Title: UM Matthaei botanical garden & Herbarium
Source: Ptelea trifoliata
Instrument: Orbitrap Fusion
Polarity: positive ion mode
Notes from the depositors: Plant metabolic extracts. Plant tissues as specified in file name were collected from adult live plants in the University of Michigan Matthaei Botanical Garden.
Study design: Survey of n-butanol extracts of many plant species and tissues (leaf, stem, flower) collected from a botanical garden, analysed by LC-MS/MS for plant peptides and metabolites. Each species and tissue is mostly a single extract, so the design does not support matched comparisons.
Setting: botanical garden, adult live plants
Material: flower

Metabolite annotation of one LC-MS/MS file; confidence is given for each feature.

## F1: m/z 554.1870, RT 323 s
(234.0760 50) C12H12NO4+
(288.1228 1000) C16H18NO4+
(306.1333 167) C16H20NO5+
(536.1762 133) C25H30NO12+
(554.1859 42) C25H32NO13+ precursor
What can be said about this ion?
Ion formula C25H32NO13+; adduct and structure open.

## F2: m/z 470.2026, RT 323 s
(234.0760 252) C12H12NO4+
(290.1384 1000) C16H20NO4+
(308.1490 363) C16H22NO5+
(316.1540 21)
(332.1490 45) C18H22NO5+
(452.1914 149) C22H30NO9+
(470.2024 244) C22H32NO10+ precursor
What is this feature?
Ion formula C22H32NO10+; adduct and structure open.

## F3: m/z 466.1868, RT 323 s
(69.0341 14)
(73.0290 50) C3H5O2+
(81.0704 360) C6H9+
(85.0289 42) C4H5O2+
(93.0703 21) C7H9+
(95.0860 47) C7H11+
(97.0287 49) C5H5O2+
(107.0858 25) C8H11+
(108.0890 14)
(115.0390 105) C5H7O3+
(127.0391 40) C6H7O3+
(133.0492 34) C5H9O4+
(135.1167 27) C10H15+
(136.1206 10)
(137.1324 244) C10H17+
(145.0494 61) C6H9O4+
(150.0762 12)
(154.1591 8)
(161.0581 8)
(163.0601 34) C6H11O5+
(223.0579 14)
(241.0701 28) C11H13O6+
(244.0968 32) C14H14NO3+
(258.1127 26) C15H16NO3+
(259.0811 26) C11H15O7+
(272.0914 45) C15H14NO4+
(286.1071 262) C16H16NO4+
(286.1384 12)
(288.1224 11)
(295.1023 36)
(302.1386 10)
(304.1174 31) C16H18NO5+
(316.1189 11)
(422.1496 33)
(448.1739 38) C26H26NO6+
(466.1868 1000) C26H28NO7+ precursor
Which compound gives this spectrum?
Best ion formula, uncertain: C26H28NO7+.

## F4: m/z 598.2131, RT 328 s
(248.0915 36)
(290.1383 229) C16H20NO4+
(318.1332 1000) C17H20NO5+
(332.1487 55) C18H22NO5+
(350.1595 238) C18H24NO6+
(522.1970 26)
(566.1860 115) C26H32NO13+
(598.2126 111) C27H36NO14+ precursor
Which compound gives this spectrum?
Best ion formula, uncertain: C27H36NO14+.

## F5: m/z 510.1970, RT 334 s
(127.0393 44) C6H7O3+
(176.0695 22)
(262.1055 30)
(276.0875 66) C14H14NO5+
(276.1229 263) C15H18NO4+
(277.1804 30)
(288.1236 21)
(290.0498 21)
(298.1075 24)
(316.1539 102) C18H22NO4+
(330.1330 1000) C18H20NO5+
(348.1441 248) C18H22NO6+
(492.1830 43)
(510.1969 145) C24H32NO11+ precursor
Annotation?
Ion formula C24H32NO11+; adduct and structure open.
